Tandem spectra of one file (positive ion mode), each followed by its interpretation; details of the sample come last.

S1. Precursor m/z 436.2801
114.128; 35 = C7H16N+ / 120.081; 5 = C8H10N+ / 130.086; 3 / 166.086; 32 = C9H12NO2+ / 243.207; 8 = C13H27N2O2+ / 253.191; 7 = C14H25N2O2+ / 265.155; 7 = C14H21N2O3+ / 271.202; 100 = C14H27N2O3+ / 272.205; 8 / 289.212; 15 = C14H29N2O4+ / 291.170; 16 = C16H23N2O3+ / 292.174; 6 / 305.150; 3 / 319.165; 42 = C17H23N2O4+ / 320.169; 19 / 323.160; 15 = C16H23N2O5+ / 418.234; 7 / 418.270; 21 = C23H36N3O4+ (loss of H2O) / 419.237; 4
Annotation?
Likely formula C23H37N3O5 ([M+H]+, ion C23H38N3O5+). RT = 50.1 min

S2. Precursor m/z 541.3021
211.144; 10 = C11H19N2O2+ / 229.155; 5 = C11H21N2O3+ / 305.150; 4 / 313.155; 100 = C18H21N2O3+ / 348.228; 3 / 376.223; 97 = C20H30N3O4+ / 452.218; 12 = C25H30N3O5+ (loss of C4H11NO) / 495.296; 6 = C28H39N4O4+ (loss of CH2O2) / 523.291; 8 = C29H39N4O5+ (loss of H2O)
What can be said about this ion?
Likely formula C29H40N4O6 ([M+H]+, ion C29H41N4O6+). RT = 48.0 min

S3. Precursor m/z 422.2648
120.080; 4 / 130.085; 3 / 166.085; 32 = C9H12NO2+ / 229.190; 4 / 239.174; 5 = C13H23N2O2+ / 257.184; 100 = C13H25N2O3+ / 265.153; 5 = C14H21N2O3+ / 275.195; 12 = C13H27N2O4+ / 323.158; 18 = C16H23N2O5+ (loss of C6H13N) / 404.251; 21 = C22H34N3O4+ (loss of H2O)
Best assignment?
Likely formula C22H35N3O5 ([M+H]+, ion C22H36N3O5+). RT = 47.9 min

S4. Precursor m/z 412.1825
251.101; 20 / 259.139; 5 = C10H19N4O4+ / 276.097; 21 / 276.165; 80 = C10H22N5O4+ / 293.123; 100 = C13H17N4O4+ / 311.133; 70 = C13H19N4O5+ / 350.180; 7 = C16H24N5O4+ (loss of CH2O3) / 368.154; 4 / 377.143; 4 = C17H21N4O6+ (loss of H2O + NH3) / 394.170; 28 = C17H24N5O6+ (loss of H2O)
Annotation?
Likely formula C17H25N5O7 ([M+H]+, ion C17H26N5O7+). Class: Carboxylic acids and derivatives. RT = 18.7 min.
Candidates for C17H25N5O7 [M+H]+, with the chance of each: Benarthin, CC(O)C(NC(=O)C(CCCNC(=N)N)NC(=O)c1cccc(O)c1O)C(=O)O (0.47); other (0.53)

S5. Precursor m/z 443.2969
156.112; 20 / 158.091; 13 / 175.118; 53 = C6H15N4O2+ / 228.169; 5 / 253.164; 3 / 269.184; 8 / 271.175; 100 / 288.201; 8 = C12H26N5O3+ / 384.105; 13 / 385.108; 6 / 401.273; 6 = C19H37N4O5+ (loss of CH2N2) / 424.136; 8 / 425.139; 5 / 425.284; 49 = C20H37N6O4+ (loss of H2O) / 427.300; 4 / 443.294; 35 = precursor
What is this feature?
Likely formula C20H38N6O5 ([M+H]+, ion C20H39N6O5+). Class: Polypeptides. RT = 29.5 min

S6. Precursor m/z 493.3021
183.149; 3 / 211.144; 18 = C11H19N2O2+ / 229.155; 13 = C11H21N2O3+ / 265.155; 33 = C14H21N2O3+ / 266.158; 4 / 300.228; 7 = C15H30N3O3+ / 328.223; 100 = C16H30N3O4+ / 329.226; 13 / 447.296; 4 = C24H39N4O4+ (loss of CH2O2) / 475.291; 6 = C25H39N4O5+ (loss of H2O)
Which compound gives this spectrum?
Likely formula C25H40N4O6 ([M+H]+, ion C25H41N4O6+). RT = 39.6 min

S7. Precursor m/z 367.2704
167.154; 12 = C10H19N2+ / 195.149; 32 = C11H19N2O+ / 212.175; 100 = C11H22N3O+ / 269.185; 54 = C14H25N2O3+ (loss of C5H10N2) / 349.259; 17 = C19H33N4O2+ (loss of H2O)
Best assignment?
Likely formula C19H34N4O3 ([M+H]+, ion C19H35N4O3+). Class: Carboxylic acids and derivatives. RT = 31.0 min

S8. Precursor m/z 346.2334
118.086; 7 = C5H12NO2+ / 130.086; 9 = C6H12NO2+ / 158.081; 4 = C7H12NO3+ / 211.144; 6 = C11H19N2O2+ / 217.155; 4 / 229.155; 100 = C11H21N2O3+ / 247.165; 21 = C11H23N2O4+ (loss of C5H9NO) / 257.150; 3 / 275.160; 17 = C12H23N2O5+ (loss of C4H9N) / 328.223; 26 = C16H30N3O4+ (loss of H2O)
Annotation?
Likely formula C16H31N3O5 ([M+H]+, ion C16H32N3O5+). RT = 21.5 min

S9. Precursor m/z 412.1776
175.118; 5 = C6H15N4O2+ / 232.107; 4 / 233.091; 4 / 251.102; 28 = C12H15N2O4+ / 258.155; 5 = C10H20N5O3+ / 259.139; 7 = C10H19N4O4+ / 276.098; 24 = C13H14N3O4+ / 276.166; 95 = C10H22N5O4+ / 293.123; 100 = C13H17N4O4+ / 294.127; 4 / 311.134; 89 = C13H19N4O5+ / 350.181; 8 = C16H24N5O4+ (loss of CH2O3) / 368.155; 4 / 377.144; 6 = C17H21N4O6+ (loss of H2O + NH3) / 394.171; 26 = C17H24N5O6+ (loss of H2O) / 412.181; 49 = precursor
Best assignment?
Likely formula C17H25N5O7 ([M+H]+, ion C17H26N5O7+). Class: Carboxylic acids and derivatives. RT = 18.8 min.
Candidates for C17H25N5O7 [M+H]+, with the chance of each: Benarthin, CC(O)C(NC(=O)C(CCCNC(=N)N)NC(=O)c1cccc(O)c1O)C(=O)O (0.47); other (0.53)

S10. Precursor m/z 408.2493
120.080; 76 = C8H10N+ / 144.101; 5 = C7H14NO2+ / 166.085; 12 = C9H12NO2+ / 243.169; 30 = C12H23N2O3+ / 249.159; 9 = C14H21N2O2+ / 261.180; 3 / 277.154; 100 = C15H21N2O3+ / 291.169; 8 = C16H23N2O3+ / 295.164; 14 = C15H23N2O4+ / 337.174; 5 = C17H25N2O5+ (loss of C4H9N) / 362.242; 4 / 390.237; 24 = C21H32N3O4+ (loss of H2O)
What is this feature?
Likely formula C21H33N3O5 ([M+H]+, ion C21H34N3O5+). RT = 40.5 min

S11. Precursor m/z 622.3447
211.144; 6 = C11H19N2O2+ / 229.118; 10 = C10H17N2O4+ / 229.155; 5 = C11H21N2O3+ / 281.113; 6 = C13H17N2O5+ / 314.244; 5 = C16H32N3O3+ / 342.239; 40 = C17H32N3O4+ / 343.242; 6 / 344.181; 4 = C15H26N3O6+ / 394.197; 24 / 395.201; 4 / 429.271; 3 / 457.265; 100 / 458.269; 19 / 475.276; 4 / 491.250; 4 / 576.339; 5 = C29H46N5O7+ (loss of CH2O2) / 604.334; 13 = C30H46N5O8+ (loss of H2O) / 605.337; 4
Best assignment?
Likely formula C30H47N5O9 ([M+H]+, ion C30H48N5O9+). RT = 45.3 min

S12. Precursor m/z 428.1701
309.111; 6 = C19H17O4+ / 311.090; 4 / 317.116; 10 = C21H17O3+ / 319.095; 6 = C20H15O4+ / 325.069; 4 = C18H13O6+ / 333.111; 5 = C21H17O4+ (loss of C2H9NO3) / 335.126; 15 = C21H19O4+ (loss of C2H7NO3) / 337.106; 5 = C20H17O5+ (loss of C3H9NO2) / 351.121; 8 = C21H19O5+ (loss of C2H7NO2) / 353.100; 37 = C20H17O6+ (loss of C3H9NO) / 361.105; 6 = C22H17O5+ (loss of CH9NO2) / 366.168; 9 = C22H24NO4+ (loss of CH2O3) / 379.116; 16 = C22H19O6+ (loss of CH7NO) / 384.179; 31 = C22H26NO5+ (loss of CO2) / 392.147; 6 = C23H22NO5+ (loss of 2 H2O) / 410.158; 100 = C23H24NO6+ (loss of H2O) / 411.161; 4
Identity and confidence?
Likely formula C23H25NO7 ([M+H]+, ion C23H26NO7+). RT = 41.6 min

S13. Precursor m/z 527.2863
197.128; 6 = C10H17N2O2+ / 215.139; 5 = C10H19N2O3+ / 313.155; 100 = C18H21N2O3+ / 314.158; 10 / 334.213; 5 = C18H28N3O3+ / 362.208; 83 = C19H28N3O4+ / 363.211; 8 / 452.218; 10 = C25H30N3O5+ (loss of C3H9NO) / 481.281; 6 = C27H37N4O4+ (loss of CH2O2) / 509.276; 7 = C28H37N4O5+ (loss of H2O)
What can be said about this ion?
Likely formula C28H38N4O6 ([M+H]+, ion C28H39N4O6+). RT = 47.3 min

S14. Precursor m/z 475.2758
148.060; 4 / 211.144; 16 = C11H19N2O2+ / 229.155; 13 = C11H21N2O3+ / 247.129; 63 = C10H19N2O5+ / 257.150; 4 / 300.228; 6 = C15H30N3O3+ / 328.223; 100 = C16H30N3O4+ / 457.265; 10 = C21H37N4O7+ (loss of H2O)
Identity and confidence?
Likely formula C21H38N4O8 ([M+H]+, ion C21H39N4O8+). RT = 19.7 min

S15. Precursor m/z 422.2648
120.081; 9 = C8H10N+ / 144.102; 11 = C7H14NO2+ / 166.086; 65 = C9H12NO2+ / 172.097; 5 = C8H14NO3+ / 193.847; 5 / 229.191; 3 / 239.176; 8 = C13H23N2O2+ / 257.186; 100 = C13H25N2O3+ / 275.197; 18 = C13H27N2O4+ / 279.171; 9 = C15H23N2O3+ / 319.166; 5 = C17H23N2O4+ / 337.176; 43 = C17H25N2O5+ (loss of C5H11N) / 400.969; 4 / 404.255; 34 = C22H34N3O4+ (loss of H2O)
Identity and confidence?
Likely formula C22H35N3O5 ([M+H]+, ion C22H36N3O5+). RT = 45.4 min

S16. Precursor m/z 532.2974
211.144; 13 = C11H19N2O2+ / 215.103; 15 = C9H15N2O4+ / 229.155; 9 = C11H21N2O3+ / 300.228; 5 = C15H30N3O3+ / 304.151; 29 = C12H22N3O6+ / 328.223; 73 = C16H30N3O4+ / 443.215; 3 / 443.250; 100 = C20H35N4O7+ (loss of C3H7NO2) / 514.287; 14 = C23H40N5O8+ (loss of H2O)
Which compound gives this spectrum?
Likely formula C23H41N5O9 ([M+H]+, ion C23H42N5O9+). RT = 21.6 min

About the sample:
Sample origin: Streptomyces sp. MBT76
Acquired on: LTQ Orbitrap
This injection: method: LTQ Orbitrap, DDA
Dataset: Qinichelins, novel catecholate-hydroxamate siderophores
Tags: Qinichelins Streptomyces Siderophore
